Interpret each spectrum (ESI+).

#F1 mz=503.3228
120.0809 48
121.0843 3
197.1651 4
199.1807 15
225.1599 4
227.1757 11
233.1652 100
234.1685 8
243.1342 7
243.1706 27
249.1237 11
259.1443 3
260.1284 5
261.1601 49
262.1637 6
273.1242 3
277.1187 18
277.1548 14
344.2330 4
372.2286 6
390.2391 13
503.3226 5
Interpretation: C27H43N4O5+; most likely C27H42N4O5 as [M+H]+. No structure assigned. It comes off at 5.6 min.
Fragment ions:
  197.1651 C11H21N2O+
  199.1807 C11H23N2O+
  227.1757 C12H23N2O2+
  233.1652 C14H21N2O+
  243.1342 C11H19N2O4+
  243.1706 C12H23N2O3+
  249.1237 C13H17N2O3+
  260.1284 C15H18NO3+
  261.1601 C15H21N2O2+
  277.1187 C14H17N2O4+
  277.1548 C15H21N2O3+
  372.2286 C21H30N3O3+ loss of C6H13NO2
  390.2391 C21H32N3O4+ loss of C6H11NO
  503.3226 C27H43N4O5+ precursor
Structure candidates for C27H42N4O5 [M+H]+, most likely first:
  CCC(C)C1N=C(O)C(Cc2ccccc2)N=C(O)C(C(C)C(C)O)N=C(O)C(C(C)CC)N=C1O (0.13)
  other (0.87)

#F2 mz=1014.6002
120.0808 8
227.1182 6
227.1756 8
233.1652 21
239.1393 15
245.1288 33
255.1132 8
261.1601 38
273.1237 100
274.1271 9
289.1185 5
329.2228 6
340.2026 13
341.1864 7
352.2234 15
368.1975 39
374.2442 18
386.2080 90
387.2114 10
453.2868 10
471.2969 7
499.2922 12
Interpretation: C54H80N9O10+; most likely C27H38N4O5 as [2M+NH4]+. No structure assigned. Likely class: Carboxylic acids and derivatives. This ion alone may not settle the call. It comes off at 5.5 min.
Fragment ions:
  227.1182 C14H15N2O+
  227.1756 C12H23N2O2+
  233.1652 C14H21N2O+
  239.1393 C12H19N2O3+
  245.1288 C14H17N2O2+
  255.1132 C15H15N2O2+
  261.1601 C15H21N2O2+
  273.1237 C15H17N2O3+
  329.2228 C20H29N2O2+
  340.2026 C20H26N3O2+
  341.1864 C20H25N2O3+
  368.1975 C21H26N3O3+
  374.2442 C21H32N3O3+

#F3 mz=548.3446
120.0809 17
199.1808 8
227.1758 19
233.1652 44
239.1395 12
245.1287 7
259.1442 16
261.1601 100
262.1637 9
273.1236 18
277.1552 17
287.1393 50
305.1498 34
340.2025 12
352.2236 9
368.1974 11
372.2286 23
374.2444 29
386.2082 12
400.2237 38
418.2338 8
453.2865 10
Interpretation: C28H46N5O6+; most likely C28H42N4O6 as [M+NH4]+. No structure assigned. It comes off at 6.1 min.
Fragment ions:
  199.1808 C11H23N2O+
  227.1758 C12H23N2O2+
  233.1652 C14H21N2O+
  239.1395 C12H19N2O3+
  245.1287 C14H17N2O2+
  259.1442 C15H19N2O2+
  261.1601 C15H21N2O2+
  273.1236 C15H17N2O3+
  277.1552 C15H21N2O3+
  287.1393 C16H19N2O3+
  305.1498 C16H21N2O4+
  340.2025 C20H26N3O2+
  352.2236 C18H30N3O4+ loss of C10H16N2O2
  368.1974 C23H28O4+•
  372.2286 C21H30N3O3+ loss of C7H16N2O3
  374.2444 C21H32N3O3+ loss of C7H14N2O3
  386.2082 C21H28N3O4+ loss of C7H18N2O2
  400.2237 C22H30N3O4+ loss of C6H16N2O2
  418.2338 C22H32N3O5+ loss of C6H14N2O
  453.2865 C26H37N4O3+ loss of C2H9NO3

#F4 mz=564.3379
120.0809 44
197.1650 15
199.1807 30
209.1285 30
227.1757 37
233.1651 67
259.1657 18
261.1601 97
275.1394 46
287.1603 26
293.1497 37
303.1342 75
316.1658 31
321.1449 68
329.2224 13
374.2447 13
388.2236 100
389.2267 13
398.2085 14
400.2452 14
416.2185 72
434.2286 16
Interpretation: C28H46N5O7+; most likely C28H42N4O7 as [M+NH4]+. No structure assigned. Likely class: Carboxylic acids and derivatives. It comes off at 5.6 min.
Fragment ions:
  197.1650 C11H21N2O+
  199.1807 C11H23N2O+
  209.1285 C11H17N2O2+
  227.1757 C12H23N2O2+
  233.1651 C14H21N2O+
  259.1657 C12H23N2O4+
  261.1601 C15H21N2O2+
  275.1394 C15H19N2O3+
  287.1603 C13H23N2O5+
  293.1497 C15H21N2O4+
  303.1342 C16H19N2O4+
  316.1658 C17H22N3O3+
  321.1449 C16H21N2O5+
  329.2224 C20H29N2O2+
  374.2447 C21H32N3O3+ loss of C7H14N2O4
  388.2236 C21H30N3O4+ loss of C7H16N2O3
  398.2085 C24H30O5+•
  400.2452 C19H34N3O6+ loss of C9H12N2O
  416.2185 C22H30N3O5+ loss of C6H16N2O2
  434.2286 C22H32N3O6+ loss of C6H14N2O

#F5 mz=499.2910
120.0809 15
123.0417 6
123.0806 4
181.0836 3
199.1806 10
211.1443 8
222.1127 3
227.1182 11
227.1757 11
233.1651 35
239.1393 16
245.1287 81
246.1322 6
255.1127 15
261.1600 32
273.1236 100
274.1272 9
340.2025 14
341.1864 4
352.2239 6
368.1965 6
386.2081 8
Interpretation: C27H39N4O5+; most likely C27H38N4O5 as [M+H]+. No structure assigned. It comes off at 5.9 min.
Fragment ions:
  123.0806 C8H11O+
  199.1806 C11H23N2O+
  211.1443 C11H19N2O2+
  227.1182 C14H15N2O+
  227.1757 C12H23N2O2+
  233.1651 C14H21N2O+
  239.1393 C12H19N2O3+
  245.1287 C14H17N2O2+
  255.1127 C15H15N2O2+
  261.1600 C15H21N2O2+
  273.1236 C15H17N2O3+
  340.2025 C20H26N3O2+ loss of C7H13NO3
  352.2239 C18H30N3O4+ loss of C9H9NO
  368.1965 C21H26N3O3+ loss of C6H13NO2
  386.2081 C21H28N3O4+ loss of C6H11NO

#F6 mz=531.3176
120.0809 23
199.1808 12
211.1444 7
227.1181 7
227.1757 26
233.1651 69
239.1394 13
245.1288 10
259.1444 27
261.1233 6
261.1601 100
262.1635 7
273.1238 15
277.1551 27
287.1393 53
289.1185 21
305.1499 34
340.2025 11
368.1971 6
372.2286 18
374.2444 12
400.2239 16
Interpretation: C28H43N4O6+; most likely C28H42N4O6 as [M+H]+. No structure assigned. It comes off at 6.1 min.
Fragment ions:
  199.1808 C11H23N2O+
  211.1444 C11H19N2O2+
  227.1181 C14H15N2O+
  227.1757 C12H23N2O2+
  233.1651 C14H21N2O+
  239.1394 C12H19N2O3+
  245.1288 C14H17N2O2+
  259.1444 C15H19N2O2+
  261.1233 C14H17N2O3+
  261.1601 C15H21N2O2+
  273.1238 C15H17N2O3+
  277.1551 C15H21N2O3+
  287.1393 C16H19N2O3+
  289.1185 C15H17N2O4+
  305.1499 C16H21N2O4+
  340.2025 C20H26N3O2+ loss of C8H17NO4
  368.1971 C21H26N3O3+ loss of C7H17NO3
  372.2286 C21H30N3O3+ loss of C7H13NO3
  374.2444 C21H32N3O3+ loss of C7H11NO3
  400.2239 C22H30N3O4+ loss of C6H13NO2

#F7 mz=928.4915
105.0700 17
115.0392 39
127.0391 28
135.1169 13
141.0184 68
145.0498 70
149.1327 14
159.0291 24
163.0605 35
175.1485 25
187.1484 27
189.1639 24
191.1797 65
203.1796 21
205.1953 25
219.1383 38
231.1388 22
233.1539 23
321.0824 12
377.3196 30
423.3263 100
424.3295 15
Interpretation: C46H74NO18+; most likely C46H70O18 as [M+NH4]+. No structure assigned. It comes off at 5.8 min.
Fragment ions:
  105.0700 C8H9+
  115.0392 C5H7O3+
  127.0391 C6H7O3+
  135.1169 C10H15+
  141.0184 C6H5O4+
  145.0498 C6H9O4+
  149.1327 C11H17+
  159.0291 C6H7O5+
  163.0605 C6H11O5+
  175.1485 C13H19+
  187.1484 C14H19+
  189.1639 C14H21+
  191.1797 C14H23+
  203.1796 C15H23+
  205.1953 C15H25+
  219.1383 C14H19O2+
  231.1388 C15H19O2+
  233.1539 C15H21O2+
  321.0824 C12H17O10+
  377.3196 C28H41+
  423.3263 C29H43O2+

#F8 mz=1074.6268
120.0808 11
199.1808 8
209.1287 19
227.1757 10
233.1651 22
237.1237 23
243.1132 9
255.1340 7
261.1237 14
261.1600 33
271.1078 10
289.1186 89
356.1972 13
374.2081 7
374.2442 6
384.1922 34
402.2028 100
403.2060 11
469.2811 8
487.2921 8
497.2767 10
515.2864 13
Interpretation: Not annotated. It comes off at 5.6 min.

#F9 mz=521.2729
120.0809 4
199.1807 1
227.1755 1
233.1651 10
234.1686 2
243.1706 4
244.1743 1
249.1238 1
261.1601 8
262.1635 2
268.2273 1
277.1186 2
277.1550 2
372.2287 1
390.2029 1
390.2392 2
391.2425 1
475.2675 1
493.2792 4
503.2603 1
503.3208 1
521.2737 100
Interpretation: C27H38N4NaO5+; most likely C27H38N4O5 as [M+Na]+. No structure assigned. This ion alone may not settle the call. It comes off at 5.6 min.
Fragment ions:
  199.1807 C11H23N2O+
  227.1755 C12H23N2O2+
  233.1651 C14H21N2O+
  268.2273 C16H30NO2+
  475.2675 C26H36N4NaO3+ loss of CH2O2
  493.2792 C26H38N4NaO4+ loss of CO
  503.2603 C27H36N4NaO4+ loss of H2O
  521.2737 C27H38N4NaO5+ precursor

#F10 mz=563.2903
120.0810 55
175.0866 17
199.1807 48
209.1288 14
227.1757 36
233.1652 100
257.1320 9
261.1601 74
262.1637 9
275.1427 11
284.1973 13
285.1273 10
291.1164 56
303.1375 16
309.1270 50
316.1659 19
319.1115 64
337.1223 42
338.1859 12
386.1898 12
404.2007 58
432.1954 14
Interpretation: C28H43N4O6S+; most likely C28H42N4O6S as [M+H]+. No structure assigned. It comes off at 6.1 min.
Fragment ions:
  175.0866 C10H11N2O+
  199.1807 C11H23N2O+
  209.1288 C11H17N2O2+
  227.1757 C12H23N2O2+
  233.1652 C14H21N2O+
  261.1601 C15H21N2O2+
  284.1973 C14H26N3O3+
  316.1659 C17H22N3O3+
  319.1115 C16H19N2O3S+
  337.1223 C16H21N2O4S+
  338.1859 C20H24N3O2+
  386.1898 C21H28N3O2S+ loss of C7H15NO4
  404.2007 C21H30N3O3S+ loss of C7H13NO3
  432.1954 C22H30N3O4S+ loss of C6H13NO2

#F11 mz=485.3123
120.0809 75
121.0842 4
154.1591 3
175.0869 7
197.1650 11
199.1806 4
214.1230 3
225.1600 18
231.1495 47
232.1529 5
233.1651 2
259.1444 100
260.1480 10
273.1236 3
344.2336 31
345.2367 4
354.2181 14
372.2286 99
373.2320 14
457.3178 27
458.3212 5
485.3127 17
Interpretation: The ion is C27H41N4O4+. It comes off at 5.7 min.
Fragment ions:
  175.0869 C10H11N2O+
  197.1650 C11H21N2O+
  199.1806 C11H23N2O+
  225.1600 C12H21N2O2+
  231.1495 C14H19N2O+
  259.1444 C15H19N2O2+
  344.2336 C20H30N3O2+ loss of C7H11NO2
  354.2181 C21H28N3O2+ loss of C6H13NO2
  372.2286 C21H30N3O3+ loss of C6H11NO
  457.3178 C26H41N4O3+ loss of CO
  485.3127 C27H41N4O4+ precursor

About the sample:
Sample origin: Streptomyces sp.
Mass spectrometer: Q Exactive
Material: culture extract
Medium: ISP-2 agar
Extract: methanol
Method: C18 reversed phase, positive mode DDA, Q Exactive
Time: 14 days
Study: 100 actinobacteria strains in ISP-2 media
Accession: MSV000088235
